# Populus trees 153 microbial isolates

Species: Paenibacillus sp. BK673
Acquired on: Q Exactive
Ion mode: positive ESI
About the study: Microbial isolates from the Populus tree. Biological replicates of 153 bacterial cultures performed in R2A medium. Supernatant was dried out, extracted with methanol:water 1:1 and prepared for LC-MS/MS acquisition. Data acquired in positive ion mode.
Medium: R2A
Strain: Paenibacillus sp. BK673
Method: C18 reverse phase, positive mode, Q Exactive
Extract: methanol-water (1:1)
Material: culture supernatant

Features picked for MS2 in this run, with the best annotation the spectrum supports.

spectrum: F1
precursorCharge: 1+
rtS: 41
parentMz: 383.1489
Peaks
#1 104.0530:38 C4H10NS+
#2 110.0715:7
#3 129.1025:6
#4 136.0760:8
#5 146.0636:100 C6H12NOS+
#6 156.0659:6 C7H10NO3+
#7 156.0770:6
#8 168.0658:6 C8H10NO3+
#9 173.0923:9 C7H13N2O3+
#10 182.0637:7 C9H12NOS+
#11 189.0873:6 C7H13N2O4+
#12 197.0922:6 C9H13N2O3+
#13 204.0692:6 C8H14NO3S+
#14 212.0743:5
#15 215.1031:8 C9H15N2O4+
#16 217.1010:7 C9H17N2O2S+
#17 221.0958:38 C8H17N2O3S+
#18 230.0852:5 C10H16NO3S+
#19 245.0955:5 C10H17N2O3S+
#20 251.1505:5
#21 252.0731:86
#22 263.1064:93 C10H19N2O4S+
#23 264.1097:7
#24 298.1485:14
#25 299.1066:28 C13H19N2O4S+ loss of CH8O4
#26 329.1168:5 C14H21N2O5S+ loss of 3 H2O
#27 340.1873:5
#28 347.1275:7 C14H23N2O6S+ loss of 2 H2O
Interpretation: Likely formula C14H26N2O8S ([M+H]+, ion C14H27N2O8S+).

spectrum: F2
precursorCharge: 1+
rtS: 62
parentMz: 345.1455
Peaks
#1 107.0492:1
#2 116.0707:2
#3 118.0863:2
#4 119.0493:3
#5 129.1023:4
#6 130.0863:2
#7 136.0759:100
#8 137.0791:5
#9 165.0550:3
#10 169.1338:4
#11 182.0814:8 C9H12NO3+
#12 183.1131:2
#13 197.1286:2
#14 199.1079:11 C9H15N2O3+
#15 200.1115:2
#16 201.1234:2
#17 212.0921:2
#18 222.0764:3
#19 227.1030:11 C10H15N2O4+
#20 228.1065:2
#21 229.1187:7 C10H17N2O4+
#22 247.1293:2
#23 277.0274:2
#24 281.1133:1
#25 285.1442:1
#26 297.1448:2
#27 299.1396:1
#28 345.1450:2 C18H21N2O5+ (precursor)
Interpretation: Likely formula C18H20N2O5 ([M+H]+, ion C18H21N2O5+). Likely class: Carboxylic acids and derivatives.

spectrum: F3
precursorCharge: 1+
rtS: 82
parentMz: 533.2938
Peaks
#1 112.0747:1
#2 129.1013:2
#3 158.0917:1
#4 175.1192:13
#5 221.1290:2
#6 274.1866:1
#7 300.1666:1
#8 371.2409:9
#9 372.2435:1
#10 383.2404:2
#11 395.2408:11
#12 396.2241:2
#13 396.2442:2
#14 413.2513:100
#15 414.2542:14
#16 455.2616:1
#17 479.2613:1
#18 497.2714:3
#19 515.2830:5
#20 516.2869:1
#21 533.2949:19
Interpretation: No confident match or formula.

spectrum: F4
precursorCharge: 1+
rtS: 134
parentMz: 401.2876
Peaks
#1 102.0551:4 C4H8NO2+
#2 110.0714:4 C5H8N3+
#3 129.1023:8
#4 130.0500:3 C5H8NO3+
#5 148.0606:6 C5H10NO4+
#6 158.0926:3
#7 164.1073:8 C10H14NO+
#8 175.1192:22 C6H15N4O2+
#9 182.1178:8 C10H16NO2+
#10 208.0972:6 C11H14NO3+
#11 225.1237:5 C11H17N2O3+
#12 226.1078:19 C11H16NO4+
#13 226.1260:3
#14 227.1756:4 C12H23N2O2+
#15 229.1550:5 C11H21N2O3+
#16 243.1344:10 C11H19N2O4+
#17 244.1380:5
#18 253.1662:16 C12H21N4O2+
#19 270.1931:9 C12H24N5O2+
#20 271.1411:4 C11H19N4O4+
#21 271.1768:8 C12H23N4O3+
#22 288.2034:81 C12H26N5O3+
#23 289.1511:13
#24 289.2072:6
#25 311.1605:5
#26 312.1642:4
#27 383.1815:3
#28 401.2876:100 C18H37N6O4+ (precursor)
Interpretation: Likely formula C18H36N6O4 ([M+H]+, ion C18H37N6O4+).

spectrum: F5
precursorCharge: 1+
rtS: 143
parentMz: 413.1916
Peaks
#1 110.0715:6
#2 116.0708:9 C5H10NO2+
#3 120.0810:6
#4 129.1024:14
#5 143.0316:6 C4H8NaO4+
#6 155.1182:3
#7 166.0866:43 C9H12NO2+
#8 167.0899:8
#9 169.1337:8 C9H17N2O+
#10 171.1496:6 C9H19N2O+
#11 180.0633:12 C7H11NNaO3+
#12 197.1288:9 C10H17N2O2+
#13 199.1443:16 C10H19N2O2+
#14 211.1444:5 C11H19N2O2+
#15 215.1392:6 C10H19N2O3+
#16 230.0850:5
#17 247.1114:9
#18 249.1234:4
#19 251.1371:32 C11H20N2NaO3+
#20 275.1371:29 C13H20N2NaO3+
#21 282.1460:5
#22 293.1476:100 C13H22N2NaO4+
#23 294.1512:10
#24 300.1058:9 C11H19NNaO7+
#25 313.1222:6
#26 348.1919:5
#27 384.2134:5
#28 413.1902:65 C17H30N2NaO8+ (precursor)
Interpretation: Likely formula C17H30N2O8 ([M+Na]+, ion C17H30N2NaO8+).

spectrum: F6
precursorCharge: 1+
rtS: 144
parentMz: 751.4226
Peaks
#1 120.0802:1
#2 129.1023:2
#3 225.1227:1
#4 227.1747:1
#5 229.1549:2
#6 241.1305:1
#7 271.1645:2
#8 355.1863:1
#9 372.2245:2
#10 500.2834:2
#11 502.3348:1
#12 518.2937:10
#13 519.2977:2
#14 589.3677:3
#15 601.3677:4
#16 613.3676:2
#17 631.3783:100
#18 632.3813:24
#19 638.3351:4
#20 715.4002:5 C41H48FN10O+ loss of 2 H2O
#21 716.4023:2
#22 733.4075:2
#23 751.4202:25 C41H52FN10O3+ (precursor)
Interpretation: Best formula C41H51FN10O3 as [M+H]+; not identified further.

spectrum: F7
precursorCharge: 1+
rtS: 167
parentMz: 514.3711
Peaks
#1 110.0714:8 C5H8N3+
#2 116.0706:4 C5H10NO2+
#3 120.0810:11
#4 129.1024:13
#5 136.0759:6
#6 156.0771:4 C6H10N3O2+
#7 175.1190:5 C6H15N4O2+
#8 182.0813:7 C9H12NO3+
#9 187.1081:11 C8H15N2O3+
#10 197.1288:6 C10H17N2O2+
#11 199.1810:5 C11H23N2O+
#12 212.0923:5 C10H14NO4+
#13 213.1238:7 C10H17N2O3+
#14 217.0974:7 C12H13N2O2+
#15 229.1550:5 C11H21N2O3+
#16 235.1086:6 C12H15N2O3+
#17 253.1664:4 C12H21N4O2+
#18 271.1768:8 C12H23N4O3+
#19 281.1503:7
#20 298.1758:4 C14H24N3O4+
#21 316.1674:4
#22 351.1321:4
#23 383.2774:5 C18H35N6O3+
#24 384.2612:5 C18H34N5O4+
#25 394.1461:9
#26 401.2876:32 C18H37N6O4+
#27 402.2912:5
#28 514.3717:100 C24H48N7O5+ (precursor)
Interpretation: Likely formula C24H47N7O5 ([M+H]+, ion C24H48N7O5+). Likely class: Polypeptides.

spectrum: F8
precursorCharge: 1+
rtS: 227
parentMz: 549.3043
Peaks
#1 120.0809:9
#2 129.1026:4
#3 136.0759:3
#4 175.1194:15 C6H15N4O2+
#5 182.1181:3
#6 189.0763:3
#7 200.1288:4 C10H18NO3+
#8 212.0924:4
#9 228.1234:8 C11H18NO4+
#10 229.1552:5 C11H21N2O3+
#11 253.1659:7 C12H21N4O2+
#12 270.1933:4 C12H24N5O2+
#13 286.1294:4
#14 287.1330:3
#15 288.2036:21 C12H26N5O3+
#16 304.1192:3
#17 305.1613:12 C15H21N4O3+
#18 322.1883:6 C15H24N5O3+
#19 326.2086:3 C16H28N3O4+
#20 330.1902:3
#21 332.1140:9 C17H18NO6+
#22 384.2254:6 C17H30N5O5+
#23 401.1830:3 C20H25N4O5+
#24 402.2353:16 C17H32N5O6+
#25 435.2723:75 C21H35N6O4+
#26 436.2234:6 C25H30N3O4+
#27 436.2754:14
#28 549.3041:100 C26H41N6O7+ (precursor)
Interpretation: Likely formula C26H40N6O7 ([M+H]+, ion C26H41N6O7+).

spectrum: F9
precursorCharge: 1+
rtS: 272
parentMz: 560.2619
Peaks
#1 120.0809:14
#2 189.1233:3
#3 205.0975:2
#4 212.0920:5 C10H14NO4+
#5 228.1235:4 C11H18NO4+
#6 229.1550:29 C11H21N2O3+
#7 252.1233:31 C13H18NO4+
#8 253.1267:2
#9 263.1393:15 C14H19N2O3+
#10 270.1339:39 C13H20NO5+
#11 282.0968:3
#12 286.1076:31 C16H16NO4+
#13 298.1289:85 C14H20NO6+
#14 299.1329:8
#15 304.1182:30 C16H18NO5+
#16 305.1215:4
#17 321.1809:4 C17H25N2O4+
#18 332.1133:100 C17H18NO6+
#19 333.1167:12
#20 341.2064:3
#21 349.1761:7 C18H25N2O5+
#22 355.1649:3
#23 359.1610:3
#24 383.1607:8 C21H23N2O5+
#25 395.1814:2
#26 429.1659:10 C22H25N2O7+
#27 468.2498:3
#28 514.2550:11 C27H36N3O7+ loss of CH2O2
Interpretation: Likely formula C28H37N3O9 ([M+H]+, ion C28H38N3O9+). Likely class: Carboxylic acids and derivatives.
